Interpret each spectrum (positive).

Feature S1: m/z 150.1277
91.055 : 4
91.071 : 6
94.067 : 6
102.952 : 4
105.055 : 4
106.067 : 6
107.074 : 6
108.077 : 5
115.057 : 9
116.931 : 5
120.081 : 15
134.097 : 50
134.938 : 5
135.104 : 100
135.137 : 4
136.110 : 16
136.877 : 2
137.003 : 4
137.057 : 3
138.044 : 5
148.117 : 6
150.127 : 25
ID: The ion is C10H16N+. Likely class: Pyridines and derivatives. tR 1.0 min.

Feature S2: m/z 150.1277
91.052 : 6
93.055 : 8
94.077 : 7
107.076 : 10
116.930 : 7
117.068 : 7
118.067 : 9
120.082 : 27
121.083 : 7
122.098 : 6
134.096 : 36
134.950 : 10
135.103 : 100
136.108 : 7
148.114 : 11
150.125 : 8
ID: The ion is C10H16N+. Likely class: Pyridines and derivatives. tR 1.6 min.

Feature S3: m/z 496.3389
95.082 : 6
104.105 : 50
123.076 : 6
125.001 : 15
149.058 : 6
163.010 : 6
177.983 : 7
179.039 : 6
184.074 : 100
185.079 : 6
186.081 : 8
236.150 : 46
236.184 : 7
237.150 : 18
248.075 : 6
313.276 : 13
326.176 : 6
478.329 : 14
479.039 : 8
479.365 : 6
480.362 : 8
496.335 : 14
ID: The ion is C24H51NO7P+. Likely class: Glycerophospholipids. tR 6.3 min.

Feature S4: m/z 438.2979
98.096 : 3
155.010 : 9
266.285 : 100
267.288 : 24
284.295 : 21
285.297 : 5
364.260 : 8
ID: Likely formula C21H44NO6P ([M+H]+, ion C21H45NO6P+). Likely class: Glycerophospholipids. tR 6.4 min.

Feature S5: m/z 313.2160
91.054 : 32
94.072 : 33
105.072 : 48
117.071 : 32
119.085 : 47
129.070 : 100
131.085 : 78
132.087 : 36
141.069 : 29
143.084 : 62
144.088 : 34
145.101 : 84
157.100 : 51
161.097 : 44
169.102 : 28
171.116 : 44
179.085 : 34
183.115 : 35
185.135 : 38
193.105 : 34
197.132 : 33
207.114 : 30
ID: The ion is C21H29O2+. tR 7.2 min.

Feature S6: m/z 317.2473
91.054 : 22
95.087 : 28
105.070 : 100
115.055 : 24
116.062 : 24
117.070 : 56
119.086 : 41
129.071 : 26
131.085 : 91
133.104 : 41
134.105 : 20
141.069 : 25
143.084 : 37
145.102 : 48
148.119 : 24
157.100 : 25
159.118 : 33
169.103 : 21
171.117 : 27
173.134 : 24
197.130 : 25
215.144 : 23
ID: The ion is C21H33O2+. tR 7.5 min.

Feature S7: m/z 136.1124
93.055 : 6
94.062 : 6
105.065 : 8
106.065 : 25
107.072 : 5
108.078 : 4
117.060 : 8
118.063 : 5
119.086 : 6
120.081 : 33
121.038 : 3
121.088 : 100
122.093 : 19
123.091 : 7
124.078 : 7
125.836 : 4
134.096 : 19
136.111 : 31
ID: The ion is C9H14N+. tR 8.7 min.

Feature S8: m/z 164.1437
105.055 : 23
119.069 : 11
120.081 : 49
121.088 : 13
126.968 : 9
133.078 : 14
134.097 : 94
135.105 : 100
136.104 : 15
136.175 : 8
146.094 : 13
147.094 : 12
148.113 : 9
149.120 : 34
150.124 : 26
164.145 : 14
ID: Likely formula C11H17N ([M+H]+, ion C11H18N+). tR 9.1 min.

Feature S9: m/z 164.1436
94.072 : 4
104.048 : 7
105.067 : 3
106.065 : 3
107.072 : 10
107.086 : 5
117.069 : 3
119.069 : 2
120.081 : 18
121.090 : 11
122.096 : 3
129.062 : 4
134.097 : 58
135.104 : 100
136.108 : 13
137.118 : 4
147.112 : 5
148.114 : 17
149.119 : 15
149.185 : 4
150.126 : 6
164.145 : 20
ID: Likely formula C11H17N ([M+H]+, ion C11H18N+). Likely class: Pyridines and derivatives. tR 10.7 min.

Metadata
Sample origin: Acropora yongei
Mass spectrometer: maXis
Study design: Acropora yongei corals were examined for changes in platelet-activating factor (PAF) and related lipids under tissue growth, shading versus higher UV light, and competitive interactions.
Sample metadata: method: C18 UPLC, positive ESI, maXis Q-TOF; material: coral tissue extract; extract: 70% methanol
Dataset: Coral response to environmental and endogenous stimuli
Tags: coral, bleaching, growth, ontogeny
Repository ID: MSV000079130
